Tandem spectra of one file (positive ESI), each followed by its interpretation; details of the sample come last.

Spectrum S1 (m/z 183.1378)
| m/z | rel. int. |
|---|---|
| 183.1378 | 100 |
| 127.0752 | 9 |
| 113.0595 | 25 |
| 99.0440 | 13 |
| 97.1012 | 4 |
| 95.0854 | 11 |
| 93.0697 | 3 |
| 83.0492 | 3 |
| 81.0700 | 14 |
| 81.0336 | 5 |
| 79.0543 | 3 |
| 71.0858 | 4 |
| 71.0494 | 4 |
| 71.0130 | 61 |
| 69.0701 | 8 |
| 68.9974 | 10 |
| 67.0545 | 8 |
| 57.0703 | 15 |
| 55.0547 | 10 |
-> C11H19O2+; most likely C11H18O2 as [M+H]+. No structure assigned. tR 6.9 min.
Fragment ions: 55.0547 = C4H7+; 57.0703 = C4H9+; 67.0545 = C5H7+; 68.9974 = C3HO2+; 69.0701 = C5H9+; 71.0130 = C3H3O2+; 71.0494 = C4H7O+; 71.0858 = C5H11+; 79.0543 = C6H7+; 81.0336 = C5H5O+; 81.0700 = C6H9+; 83.0492 = C5H7O+; 93.0697 = C7H9+ loss of C4H10O2; 95.0854 = C7H11+ loss of C4H8O2; 97.1012 = C7H13+ loss of C4H6O2; 99.0440 = C5H7O2+ loss of C6H12; 113.0595 = C6H9O2+ loss of C5H10; 127.0752 = C7H11O2+ loss of C4H8; 183.1378 = C11H19O2+ (precursor)
Ranked candidates for C11H18O2 [M+H]+: 2-hexyl-2,3-dihydropyran-4-one, CCCCCCC1CC(=O)C=CO1: 0.18; 4-hexyl-3-hydroxycyclopent-2-en-1-one, CCCCCCC1CC(=O)C=C1O: 0.04; 3-methyl-2-pentyl-2,3-dihydropyran-4-one, CCCCCC1OC=CC(=O)C1C: 0.04; 2-methyl-2-pentyl-3H-pyran-4-one, CCCCCC1(C)CC(=O)C=CO1: 0.04; other: 0.70

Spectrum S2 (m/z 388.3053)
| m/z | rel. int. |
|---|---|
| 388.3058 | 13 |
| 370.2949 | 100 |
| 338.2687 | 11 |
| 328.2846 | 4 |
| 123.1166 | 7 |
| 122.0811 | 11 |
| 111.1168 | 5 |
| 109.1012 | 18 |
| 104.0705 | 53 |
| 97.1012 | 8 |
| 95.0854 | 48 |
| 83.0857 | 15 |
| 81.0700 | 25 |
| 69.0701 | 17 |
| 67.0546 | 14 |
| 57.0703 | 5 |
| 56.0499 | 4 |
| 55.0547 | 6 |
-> Ion formula C21H42NO5+; adduct and structure open. tR 6.9 min.
Fragment ions: 55.0547 = C4H7+; 56.0499 = C3H6N+; 57.0703 = C4H9+; 67.0546 = C5H7+; 69.0701 = C5H9+; 81.0700 = C6H9+; 83.0857 = C6H11+; 95.0854 = C7H11+; 97.1012 = C7H13+; 104.0705 = C4H10NO2+; 109.1012 = C8H13+; 111.1168 = C8H15+; 122.0811 = C4H12NO3+; 123.1166 = C9H15+; 328.2846 = C19H38NO3+ loss of C2H4O2; 338.2687 = C20H36NO3+ loss of CH6O2; 370.2949 = C21H40NO4+ loss of H2O; 388.3058 = C21H42NO5+ (precursor)

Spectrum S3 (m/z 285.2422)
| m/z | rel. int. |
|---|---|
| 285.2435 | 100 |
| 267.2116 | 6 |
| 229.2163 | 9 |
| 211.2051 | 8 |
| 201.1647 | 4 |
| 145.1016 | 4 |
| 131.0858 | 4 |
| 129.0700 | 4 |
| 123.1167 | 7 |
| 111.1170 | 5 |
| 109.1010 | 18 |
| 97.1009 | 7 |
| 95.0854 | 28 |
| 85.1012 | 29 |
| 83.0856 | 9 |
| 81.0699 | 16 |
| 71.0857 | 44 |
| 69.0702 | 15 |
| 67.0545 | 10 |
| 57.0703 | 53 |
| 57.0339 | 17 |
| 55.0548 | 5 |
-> MG 14:0, C17H34O4, [M+H-H2O]+ (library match). Belongs to monoacylglycerol. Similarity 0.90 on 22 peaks. tR 6.9 min.
Fragment ions: 55.0548 = C4H7+; 57.0339 = C3H5O+; 57.0703 = C4H9+; 67.0545 = C5H7+; 69.0702 = C5H9+; 71.0857 = C5H11+; 81.0699 = C6H9+; 83.0856 = C6H11+; 85.1012 = C6H13+; 95.0854 = C7H11+; 97.1009 = C7H13+; 109.1010 = C8H13+; 111.1170 = C8H15+; 123.1167 = C9H15+; 211.2051 = C14H27O+ loss of C3H6O2; 229.2163 = C14H29O2+ loss of C3H4O; 285.2435 = C17H33O3+ (precursor)

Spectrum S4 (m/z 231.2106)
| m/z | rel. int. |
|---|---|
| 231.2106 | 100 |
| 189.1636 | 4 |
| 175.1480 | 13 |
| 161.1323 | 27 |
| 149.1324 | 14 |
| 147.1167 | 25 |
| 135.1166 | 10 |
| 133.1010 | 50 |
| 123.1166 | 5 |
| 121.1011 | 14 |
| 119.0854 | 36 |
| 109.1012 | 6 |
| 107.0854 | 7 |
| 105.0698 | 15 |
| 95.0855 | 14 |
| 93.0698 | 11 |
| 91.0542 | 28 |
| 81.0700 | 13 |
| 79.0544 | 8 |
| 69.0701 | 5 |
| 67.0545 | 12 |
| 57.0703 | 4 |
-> Ion formula C17H27+; adduct and structure open. tR 6.9 min.
Fragment ions: 57.0703 = C4H9+; 67.0545 = C5H7+; 69.0701 = C5H9+; 79.0544 = C6H7+; 81.0700 = C6H9+; 91.0542 = C7H7+; 93.0698 = C7H9+; 95.0855 = C7H11+; 105.0698 = C8H9+; 107.0854 = C8H11+; 109.1012 = C8H13+; 119.0854 = C9H11+; 121.1011 = C9H13+; 123.1166 = C9H15+; 133.1010 = C10H13+ loss of C7H14; 135.1166 = C10H15+ loss of C7H12; 147.1167 = C11H15+ loss of C6H12; 149.1324 = C11H17+ loss of C6H10; 161.1323 = C12H17+ loss of C5H10; 175.1480 = C13H19+ loss of C4H8; 189.1636 = C14H21+ loss of C3H6; 231.2106 = C17H27+ (precursor)

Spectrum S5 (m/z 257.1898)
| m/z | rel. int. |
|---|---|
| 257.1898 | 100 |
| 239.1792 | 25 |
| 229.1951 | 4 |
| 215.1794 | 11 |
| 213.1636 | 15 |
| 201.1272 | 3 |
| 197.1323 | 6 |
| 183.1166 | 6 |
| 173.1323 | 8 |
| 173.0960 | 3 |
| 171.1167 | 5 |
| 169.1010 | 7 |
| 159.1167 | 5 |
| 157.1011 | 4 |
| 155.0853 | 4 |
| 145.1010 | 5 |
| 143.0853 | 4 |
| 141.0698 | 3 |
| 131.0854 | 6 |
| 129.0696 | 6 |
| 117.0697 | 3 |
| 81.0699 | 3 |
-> Ion formula C18H25O+; adduct and structure open. tR 7.0 min.
Fragment ions: 81.0699 = C6H9+; 117.0697 = C9H9+; 129.0696 = C10H9+; 131.0854 = C10H11+; 141.0698 = C11H9+; 143.0853 = C11H11+; 145.1010 = C11H13+; 155.0853 = C12H11+; 157.1011 = C12H13+; 159.1167 = C12H15+ loss of C6H10O; 169.1010 = C13H13+ loss of C5H12O; 171.1167 = C13H15+ loss of C5H10O; 173.0960 = C12H13O+ loss of C6H12; 173.1323 = C13H17+ loss of C5H8O; 183.1166 = C14H15+ loss of C4H10O; 197.1323 = C15H17+ loss of C3H8O; 201.1272 = C14H17O+ loss of C4H8; 213.1636 = C16H21+ loss of C2H4O; 215.1794 = C16H23+ loss of C2H2O; 229.1951 = C17H25+ loss of CO; 239.1792 = C18H23+ loss of H2O; 257.1898 = C18H25O+ (precursor)

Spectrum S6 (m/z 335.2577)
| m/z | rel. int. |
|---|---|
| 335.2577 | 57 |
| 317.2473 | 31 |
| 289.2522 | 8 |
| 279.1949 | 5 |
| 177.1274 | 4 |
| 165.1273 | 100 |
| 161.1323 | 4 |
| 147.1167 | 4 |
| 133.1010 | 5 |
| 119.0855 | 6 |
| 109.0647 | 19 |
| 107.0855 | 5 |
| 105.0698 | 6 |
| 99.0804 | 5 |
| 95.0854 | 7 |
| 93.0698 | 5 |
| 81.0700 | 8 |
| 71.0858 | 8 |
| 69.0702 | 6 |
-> C21H35O3+; most likely C21H34O3 as [M+H]+. No structure assigned. tR 6.8 min.
Fragment ions: 69.0702 = C5H9+; 71.0858 = C5H11+; 81.0700 = C6H9+; 93.0698 = C7H9+; 95.0854 = C7H11+; 99.0804 = C6H11O+; 105.0698 = C8H9+; 107.0855 = C8H11+; 109.0647 = C7H9O+; 119.0855 = C9H11+; 133.1010 = C10H13+; 147.1167 = C11H15+; 161.1323 = C12H17+; 165.1273 = C11H17O+; 177.1274 = C12H17O+; 279.1949 = C17H27O3+ loss of C4H8; 289.2522 = C20H33O+ loss of CH2O2; 317.2473 = C21H33O2+ loss of H2O; 335.2577 = C21H35O3+ (precursor)

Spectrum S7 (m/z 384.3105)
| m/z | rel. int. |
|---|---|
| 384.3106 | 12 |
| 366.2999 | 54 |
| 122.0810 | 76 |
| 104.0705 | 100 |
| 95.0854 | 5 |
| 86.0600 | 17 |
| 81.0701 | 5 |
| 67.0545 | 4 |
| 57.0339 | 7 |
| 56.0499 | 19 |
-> Ion formula C22H42NO4+; adduct and structure open. tR 7.0 min.
Fragment ions: 56.0499 = C3H6N+; 57.0339 = C3H5O+; 67.0545 = C5H7+; 81.0701 = C6H9+; 86.0600 = C4H8NO+; 95.0854 = C7H11+; 104.0705 = C4H10NO2+; 122.0810 = C4H12NO3+; 366.2999 = C22H40NO3+ loss of H2O; 384.3106 = C22H42NO4+ (precursor)

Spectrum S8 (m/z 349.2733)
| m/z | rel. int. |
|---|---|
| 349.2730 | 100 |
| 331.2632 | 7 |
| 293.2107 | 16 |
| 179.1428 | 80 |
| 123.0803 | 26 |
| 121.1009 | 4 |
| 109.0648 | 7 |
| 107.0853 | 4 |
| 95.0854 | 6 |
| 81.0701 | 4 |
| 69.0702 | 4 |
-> C22H37O3+; most likely C22H36O3 as [M+H]+. No structure assigned. tR 6.9 min.
Fragment ions: 69.0702 = C5H9+; 81.0701 = C6H9+; 95.0854 = C7H11+; 107.0853 = C8H11+; 109.0648 = C7H9O+; 121.1009 = C9H13+; 123.0803 = C8H11O+; 179.1428 = C12H19O+; 293.2107 = C18H29O3+ loss of C4H8; 331.2632 = C22H35O2+ loss of H2O; 349.2730 = C22H37O3+ (precursor)
Ranked candidates for C22H36O3 [M+H]+: 12,15-Epoxy-13,14-dimethyleicosa-10,12,14-trienoic acid, CCCCCc1oc(C=CCCCCCCCCC(=O)O)c(C)c1C: 0.38; other: 0.62

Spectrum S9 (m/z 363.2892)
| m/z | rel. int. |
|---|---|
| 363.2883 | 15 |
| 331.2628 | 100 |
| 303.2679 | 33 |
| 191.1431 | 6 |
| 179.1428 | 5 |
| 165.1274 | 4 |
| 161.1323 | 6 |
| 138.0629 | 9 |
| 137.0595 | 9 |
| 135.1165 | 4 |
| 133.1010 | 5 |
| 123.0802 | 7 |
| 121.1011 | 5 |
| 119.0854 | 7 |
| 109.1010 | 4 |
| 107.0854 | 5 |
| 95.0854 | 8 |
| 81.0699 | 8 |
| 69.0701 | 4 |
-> Ion formula C23H39O3+; adduct and structure open. tR 7.0 min.
Fragment ions: 69.0701 = C5H9+; 81.0699 = C6H9+; 95.0854 = C7H11+; 107.0854 = C8H11+; 109.1010 = C8H13+; 119.0854 = C9H11+; 121.1011 = C9H13+; 123.0802 = C8H11O+; 133.1010 = C10H13+; 135.1165 = C10H15+; 137.0595 = C8H9O2+; 161.1323 = C12H17+; 165.1274 = C11H17O+; 179.1428 = C12H19O+; 191.1431 = C13H19O+; 303.2679 = C21H35O+ loss of C2H4O2; 331.2628 = C22H35O2+ loss of CH4O; 363.2883 = C23H39O3+ (precursor)

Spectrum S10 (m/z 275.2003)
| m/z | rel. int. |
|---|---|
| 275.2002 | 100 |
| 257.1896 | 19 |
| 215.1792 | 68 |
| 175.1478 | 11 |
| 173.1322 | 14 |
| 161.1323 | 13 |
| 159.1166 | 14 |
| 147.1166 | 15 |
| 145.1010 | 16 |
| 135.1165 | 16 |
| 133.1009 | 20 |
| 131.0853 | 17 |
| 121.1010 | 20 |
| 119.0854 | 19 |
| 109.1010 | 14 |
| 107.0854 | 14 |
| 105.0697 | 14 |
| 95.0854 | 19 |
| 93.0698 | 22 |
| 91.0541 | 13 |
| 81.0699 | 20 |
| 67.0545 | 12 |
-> Ion formula C18H27O2+; adduct and structure open. tR 7.0 min.
Fragment ions: 67.0545 = C5H7+; 81.0699 = C6H9+; 91.0541 = C7H7+; 93.0698 = C7H9+; 95.0854 = C7H11+; 105.0697 = C8H9+; 107.0854 = C8H11+; 109.1010 = C8H13+; 119.0854 = C9H11+; 121.1010 = C9H13+; 131.0853 = C10H11+; 133.1009 = C10H13+; 135.1165 = C10H15+; 145.1010 = C11H13+; 147.1166 = C11H15+; 159.1166 = C12H15+; 161.1323 = C12H17+; 173.1322 = C13H17+; 175.1478 = C13H19+; 215.1792 = C16H23+ loss of C2H4O2; 257.1896 = C18H25O+ loss of H2O; 275.2002 = C18H27O2+ (precursor)

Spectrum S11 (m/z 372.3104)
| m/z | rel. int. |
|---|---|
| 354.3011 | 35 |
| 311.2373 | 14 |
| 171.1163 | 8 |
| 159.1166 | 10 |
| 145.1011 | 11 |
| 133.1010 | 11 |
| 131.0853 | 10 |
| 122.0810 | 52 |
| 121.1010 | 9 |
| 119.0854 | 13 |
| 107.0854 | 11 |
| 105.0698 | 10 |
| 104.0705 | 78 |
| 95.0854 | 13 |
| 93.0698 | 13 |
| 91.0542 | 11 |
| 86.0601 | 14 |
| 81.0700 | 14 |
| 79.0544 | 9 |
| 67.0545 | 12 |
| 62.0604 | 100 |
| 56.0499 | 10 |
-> Ion formula probably C21H42NO4+. tR 7.0 min.
Fragment ions: 56.0499 = C3H6N+; 62.0604 = C2H8NO+; 67.0545 = C5H7+; 79.0544 = C6H7+; 81.0700 = C6H9+; 86.0601 = C4H8NO+; 91.0542 = C7H7+; 93.0698 = C7H9+; 95.0854 = C7H11+; 104.0705 = C4H10NO2+; 105.0698 = C8H9+; 107.0854 = C8H11+; 119.0854 = C9H11+; 121.1010 = C9H13+; 122.0810 = C4H12NO3+; 131.0853 = C10H11+; 133.1010 = C10H13+; 145.1011 = C11H13+; 159.1166 = C12H15+; 171.1163 = C13H15+; 354.3011 = C21H40NO3+ loss of H2O

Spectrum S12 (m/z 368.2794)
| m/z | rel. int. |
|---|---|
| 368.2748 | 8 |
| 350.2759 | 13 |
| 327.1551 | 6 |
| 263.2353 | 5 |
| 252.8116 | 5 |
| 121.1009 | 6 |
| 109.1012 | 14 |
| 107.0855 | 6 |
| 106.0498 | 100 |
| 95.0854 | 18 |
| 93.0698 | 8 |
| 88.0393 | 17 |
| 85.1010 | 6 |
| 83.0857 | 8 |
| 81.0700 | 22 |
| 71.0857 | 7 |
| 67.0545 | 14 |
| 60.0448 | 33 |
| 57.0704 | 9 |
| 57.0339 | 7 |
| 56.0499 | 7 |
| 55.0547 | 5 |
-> Ion formula C21H38NO4+; adduct and structure open. Class: Carboxylic acids and derivatives. tR 6.9 min.
Fragment ions: 55.0547 = C4H7+; 56.0499 = C3H6N+; 57.0339 = C3H5O+; 57.0704 = C4H9+; 60.0448 = C2H6NO+; 67.0545 = C5H7+; 71.0857 = C5H11+; 81.0700 = C6H9+; 83.0857 = C6H11+; 85.1010 = C6H13+; 88.0393 = C3H6NO2+; 93.0698 = C7H9+; 95.0854 = C7H11+; 106.0498 = C3H8NO3+; 107.0855 = C8H11+; 109.1012 = C8H13+; 121.1009 = C9H13+

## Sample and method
Source given for the study: environmental samples
MS platform: Q Exactive
Study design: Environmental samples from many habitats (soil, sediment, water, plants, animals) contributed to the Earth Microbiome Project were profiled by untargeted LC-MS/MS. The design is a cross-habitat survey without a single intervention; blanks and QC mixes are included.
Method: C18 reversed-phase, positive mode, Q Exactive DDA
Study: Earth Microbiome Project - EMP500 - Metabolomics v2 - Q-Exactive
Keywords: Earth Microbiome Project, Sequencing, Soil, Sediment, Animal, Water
